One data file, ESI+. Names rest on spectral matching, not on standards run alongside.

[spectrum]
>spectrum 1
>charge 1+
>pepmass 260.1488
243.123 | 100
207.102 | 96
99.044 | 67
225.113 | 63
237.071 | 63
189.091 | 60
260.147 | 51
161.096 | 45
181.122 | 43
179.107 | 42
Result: C12H22NO5+; most likely C12H18O5 as [M+NH4]+. No structure assigned. Observed at 2.0 min.
Fragment ions: 260.147 C12H22NO5+ precursor | 243.123 C12H19O5+ (NH3 lost) | 225.113 C12H17O4+ (H2O + NH3 lost) | 207.102 C12H15O3+ (2 H2O + NH3 lost) | 189.091 C12H13O2+ (H9NO3 lost) | 181.122 C11H17O2+ (CH5NO3 lost) | 179.107 C11H15O2+ (CH7NO3 lost) | 161.096 C11H13O+ (CH9NO4 lost) | 99.044 C5H7O2+

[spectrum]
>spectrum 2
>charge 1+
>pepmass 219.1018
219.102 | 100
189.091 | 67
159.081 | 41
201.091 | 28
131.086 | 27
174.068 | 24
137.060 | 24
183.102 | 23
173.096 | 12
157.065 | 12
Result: The ion is C13H15O3+. Observed at 2.0 min.
Fragment ions: 219.102 C13H15O3+ precursor | 201.091 C13H13O2+ (H2O lost) | 189.091 C12H13O2+ (CH2O lost) | 174.068 C11H10O2+• | 173.096 C12H13O+ (CH2O2 lost) | 159.081 C11H11O+ (C2H4O2 lost) | 157.065 C11H9O+ (C2H6O2 lost) | 137.060 C8H9O2+ (C5H6O lost) | 131.086 C10H11+ (C3H4O3 lost)

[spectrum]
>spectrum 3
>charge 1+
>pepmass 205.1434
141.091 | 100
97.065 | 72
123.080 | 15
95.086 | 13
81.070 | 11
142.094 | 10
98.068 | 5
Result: C10H21O4+; most likely C10H20O4 as [M+H]+. No structure assigned. Observed at 2.1 min.
Fragment ions: 141.091 C8H13O2+ (C2H8O2 lost) | 123.080 C8H11O+ (C2H10O3 lost) | 97.065 C6H9O+ | 95.086 C7H11+ | 81.070 C6H9+

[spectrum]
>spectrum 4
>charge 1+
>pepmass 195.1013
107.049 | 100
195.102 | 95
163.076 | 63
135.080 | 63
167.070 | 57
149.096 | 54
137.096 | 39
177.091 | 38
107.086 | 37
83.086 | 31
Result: The ion is C11H15O3+. Observed at 2.0 min.
Fragment ions: 195.102 C11H15O3+ precursor | 177.091 C11H13O2+ (H2O lost) | 167.070 C9H11O3+ (C2H4 lost) | 163.076 C10H11O2+ (CH4O lost) | 149.096 C10H13O+ (CH2O2 lost) | 137.096 C9H13O+ (C2H2O2 lost) | 135.080 C9H11O+ (C2H4O2 lost) | 107.086 C8H11+ (C3H4O3 lost) | 107.049 C7H7O+ (C4H8O2 lost) | 83.086 C6H11+

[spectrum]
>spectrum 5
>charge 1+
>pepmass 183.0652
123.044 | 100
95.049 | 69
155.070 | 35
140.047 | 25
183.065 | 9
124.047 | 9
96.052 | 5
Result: C9H11O4+; most likely C9H10O4 as [M+H]+. No structure assigned. Observed at 2.0 min.
Fragment ions: 183.065 C9H11O4+ precursor | 155.070 C8H11O3+ (CO lost) | 140.047 C7H8O3+• | 123.044 C7H7O2+ (C2H4O2 lost) | 95.049 C6H7O+ (C3H4O3 lost)
Chance of each structure for C9H10O4 [M+H]+: Syringaldehyde, COc1cc(C=O)cc(OC)c1O (0.29) | 5-hydroxy-2,4-dimethoxybenzaldehyde, COc1cc(OC)c(C=O)cc1O (0.03) | 4-hydroxy-2,5-dimethoxybenzaldehyde, COc1cc(C=O)c(OC)cc1O (0.03) | none of these (0.65)

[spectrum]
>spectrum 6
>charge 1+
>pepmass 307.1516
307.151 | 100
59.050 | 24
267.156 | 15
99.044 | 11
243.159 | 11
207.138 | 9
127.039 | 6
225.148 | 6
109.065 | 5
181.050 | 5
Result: C15H24NaO5+; most likely C15H24O5 as [M+Na]+. No structure assigned. Observed at 2.1 min.
Fragment ions: 307.151 C15H24NaO5+ precursor | 243.159 C13H23O4+ (C2HNaO lost) | 225.148 C13H21O3+ (C2H3NaO2 lost) | 207.138 C13H19O2+ | 181.050 C9H9O4+ | 127.039 C6H7O3+ | 109.065 C7H9O+ | 99.044 C5H7O2+ | 59.050 C3H7O+

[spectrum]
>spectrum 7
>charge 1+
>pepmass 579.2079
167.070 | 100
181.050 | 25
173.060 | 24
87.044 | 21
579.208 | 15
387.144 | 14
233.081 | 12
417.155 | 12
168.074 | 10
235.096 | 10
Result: The ion is C28H35O13+. Observed at 2.0 min.
Fragment ions: 579.208 C28H35O13+ precursor | 417.155 C22H25O8+ | 387.144 C21H23O7+ | 235.096 C13H15O4+ | 233.081 C13H13O4+ | 181.050 C9H9O4+ | 173.060 C11H9O2+ | 167.070 C9H11O3+ | 87.044 C4H7O2+
Chance of each structure for C28H36O14 [M+H-H2O]+: COc1cc(C2OCC3(OC4OC(CO)C(O)C(O)C4O)C(c4cc(OC)c(O)c(OC)c4)OCC23)cc(OC)c1O (0.15) | none of these (0.85)

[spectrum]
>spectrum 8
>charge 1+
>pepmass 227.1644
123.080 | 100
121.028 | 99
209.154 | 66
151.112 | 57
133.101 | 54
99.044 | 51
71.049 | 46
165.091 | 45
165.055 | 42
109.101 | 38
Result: C13H23O3+; most likely C13H22O3 as [M+H]+. No structure assigned. Observed at 2.0 min.
Fragment ions: 209.154 C13H21O2+ (H2O lost) | 165.091 C10H13O2+ (C3H10O lost) | 151.112 C10H15O+ (C3H8O2 lost) | 133.101 C10H13+ (C3H10O3 lost) | 123.080 C8H11O+ | 109.101 C8H13+ | 99.044 C5H7O2+ | 71.049 C4H7O+

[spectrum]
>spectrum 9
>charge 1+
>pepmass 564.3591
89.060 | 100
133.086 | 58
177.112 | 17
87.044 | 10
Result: Putatively dodecaethylene glycol (C24H50O13, [M+NH4]+): OCCOCCOCCOCCOCCOCCOCCOCCOCCOCCOCCOCCO. Observed at 2.1 min.
Fragment ions: 177.112 C8H17O4+ (*CCOCCOCCOCCO) | 133.086 C6H13O3+ (*CCOCCOCCO) | 89.060 C4H9O2+ (*CCOCCO) | 87.044 C4H7O2+

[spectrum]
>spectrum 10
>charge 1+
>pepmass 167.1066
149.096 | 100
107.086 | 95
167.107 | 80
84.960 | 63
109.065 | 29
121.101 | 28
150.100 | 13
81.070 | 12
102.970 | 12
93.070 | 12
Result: The ion is C10H15O2+. Observed at 2.1 min.
Fragment ions: 167.107 C10H15O2+ precursor | 149.096 C10H13O+ (H2O lost) | 121.101 C9H13+ (CH2O2 lost) | 109.065 C7H9O+ (C3H6O lost) | 107.086 C8H11+ (C2H4O2 lost) | 93.070 C7H9+ (C3H6O2 lost) | 81.070 C6H9+ (C4H6O2 lost)

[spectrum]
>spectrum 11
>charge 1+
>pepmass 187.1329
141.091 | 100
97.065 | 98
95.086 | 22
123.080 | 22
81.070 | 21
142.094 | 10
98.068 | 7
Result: C10H19O3+; most likely C10H18O3 as [M+H]+. No structure assigned. Observed at 2.1 min.
Fragment ions: 141.091 C8H13O2+ (C2H6O lost) | 123.080 C8H11O+ (C2H8O2 lost) | 97.065 C6H9O+ (C4H10O2 lost) | 95.086 C7H11+ (C3H8O3 lost) | 81.070 C6H9+
Chance of each structure for C10H18O3 [M+H]+: ethyl 3-(oxan-3-yl)propanoate, CCOC(=O)CCC1CCCOC1 (0.09) | ethyl 2-(2-methyloxan-4-yl)acetate, CCOC(=O)CC1CCOC(C)C1 (0.04) | none of these (0.87)

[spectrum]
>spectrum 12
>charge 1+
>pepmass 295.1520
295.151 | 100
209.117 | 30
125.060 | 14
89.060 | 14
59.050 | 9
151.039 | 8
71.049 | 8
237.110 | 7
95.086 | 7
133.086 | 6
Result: The ion is C14H24NaO5+. Another ion of the same compound would help confirm this. Observed at 2.1 min.
Fragment ions: 295.151 C14H24NaO5+ precursor | 237.110 C11H18NaO4+ (C3H6O lost) | 209.117 C12H17O3+ (C2H7NaO2 lost) | 151.039 C8H7O3+ | 133.086 C6H13O3+ | 125.060 C7H9O2+ | 95.086 C7H11+ | 89.060 C4H9O2+ | 71.049 C4H7O+ | 59.050 C3H7O+

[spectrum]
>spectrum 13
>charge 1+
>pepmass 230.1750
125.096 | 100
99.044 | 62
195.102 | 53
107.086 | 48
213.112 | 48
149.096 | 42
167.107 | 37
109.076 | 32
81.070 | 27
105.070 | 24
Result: The ion is C12H24NO3+. Observed at 2.1 min.
Fragment ions: 167.107 C10H15O2+ (C2H9NO lost) | 149.096 C10H13O+ (C2H11NO2 lost) | 125.096 C8H13O+ | 107.086 C8H11+ | 105.070 C8H9+ | 99.044 C5H7O2+ | 81.070 C6H9+

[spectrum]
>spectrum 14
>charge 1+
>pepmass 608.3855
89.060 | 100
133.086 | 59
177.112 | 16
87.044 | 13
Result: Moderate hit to HO-PEG13-OH, OCCOCCOCCOCCOCCOCCOCCOCCOCCOCCOCCOCCOCCO; C26H54O14 as [M+NH4]+. The formula is firmer than the structure. Observed at 2.1 min.
Fragment ions: 177.112 C8H17O4+ | 133.086 C6H13O3+ | 89.060 C4H9O2+ | 87.044 C4H7O2+

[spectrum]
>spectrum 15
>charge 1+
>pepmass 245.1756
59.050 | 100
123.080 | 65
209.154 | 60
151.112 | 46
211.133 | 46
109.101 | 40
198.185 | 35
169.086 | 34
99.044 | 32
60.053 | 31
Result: C13H25O4+; most likely C13H24O4 as [M+H]+. No structure assigned. Observed at 2.1 min.
Fragment ions: 211.133 C12H19O3+ (CH6O lost) | 209.154 C13H21O2+ (2 H2O lost) | 151.112 C10H15O+ (C3H10O3 lost) | 123.080 C8H11O+ | 109.101 C8H13+ | 99.044 C5H7O2+ | 59.050 C3H7O+

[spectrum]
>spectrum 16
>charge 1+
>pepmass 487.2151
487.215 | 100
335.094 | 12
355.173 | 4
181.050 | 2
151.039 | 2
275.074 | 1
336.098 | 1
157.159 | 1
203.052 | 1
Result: C21H36NaO11+; most likely C21H36O11 as [M+Na]+. No structure assigned. Observed at 2.1 min.
Fragment ions: 487.215 C21H36NaO11+ precursor | 355.173 C16H28NaO7+ | 335.094 C11H20NaO10+ | 203.052 C6H12NaO6+ | 181.050 C9H9O4+ | 157.159 C10H21O+ | 151.039 C8H7O3+

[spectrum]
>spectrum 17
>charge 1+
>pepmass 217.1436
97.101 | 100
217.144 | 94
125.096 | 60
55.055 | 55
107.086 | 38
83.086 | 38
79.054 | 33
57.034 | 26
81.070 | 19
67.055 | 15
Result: The ion is C11H21O4+. Observed at 2.0 min.
Fragment ions: 217.144 C11H21O4+ precursor | 125.096 C8H13O+ (C3H8O3 lost) | 107.086 C8H11+ | 97.101 C7H13+ | 83.086 C6H11+ | 81.070 C6H9+ | 79.054 C6H7+ | 67.055 C5H7+ | 57.034 C3H5O+ | 55.055 C4H7+

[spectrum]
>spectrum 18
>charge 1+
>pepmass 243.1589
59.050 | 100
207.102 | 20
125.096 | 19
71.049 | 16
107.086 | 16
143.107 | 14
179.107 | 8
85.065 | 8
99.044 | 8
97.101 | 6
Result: The ion is C13H23O4+. Observed at 2.1 min.
Fragment ions: 179.107 C11H15O2+ (C2H8O2 lost) | 143.107 C8H15O2+ | 125.096 C8H13O+ | 107.086 C8H11+ | 99.044 C5H7O2+ | 97.101 C7H13+ | 85.065 C5H9O+ | 71.049 C4H7O+ | 59.050 C3H7O+

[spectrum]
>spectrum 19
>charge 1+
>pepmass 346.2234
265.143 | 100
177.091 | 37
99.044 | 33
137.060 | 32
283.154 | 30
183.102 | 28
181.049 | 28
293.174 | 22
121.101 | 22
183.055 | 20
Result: C17H32NO6+; most likely C17H28O6 as [M+NH4]+. No structure assigned. Observed at 2.1 min.
Fragment ions: 293.174 C17H25O4+ (2 H2O + NH3 lost) | 283.154 C15H23O5+ (C2H9NO lost) | 265.143 C15H21O4+ (C2H11NO2 lost) | 183.102 C10H15O3+ | 181.049 C9H9O4+ | 177.091 C11H13O2+ | 137.060 C8H9O2+ | 121.101 C9H13+ | 99.044 C5H7O2+

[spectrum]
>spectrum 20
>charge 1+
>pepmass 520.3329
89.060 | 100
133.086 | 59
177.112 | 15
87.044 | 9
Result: C22H46O12, seen as [M+NH4]+. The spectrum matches undecaethylene glycol, OCCOCCOCCOCCOCCOCCOCCOCCOCCOCCOCCO (MSI level 2). No standard was run, so an isomer is possible. Observed at 2.0 min.
Fragment ions: 177.112 C8H17O4+ (*CCOCCOCCOCCO) | 133.086 C6H13O3+ (*CCOCCOCCO) | 89.060 C4H9O2+ (*CCOCCO) | 87.044 C4H7O2+

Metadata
Source: Homo sapiens
Mass spectrometer: Q Exactive
Extract: ethanol-water (9:1)
Time: day 5
Material: arm skin swab
Method: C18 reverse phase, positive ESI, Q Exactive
Tags: SEED, untargeted metabolomics, fecal
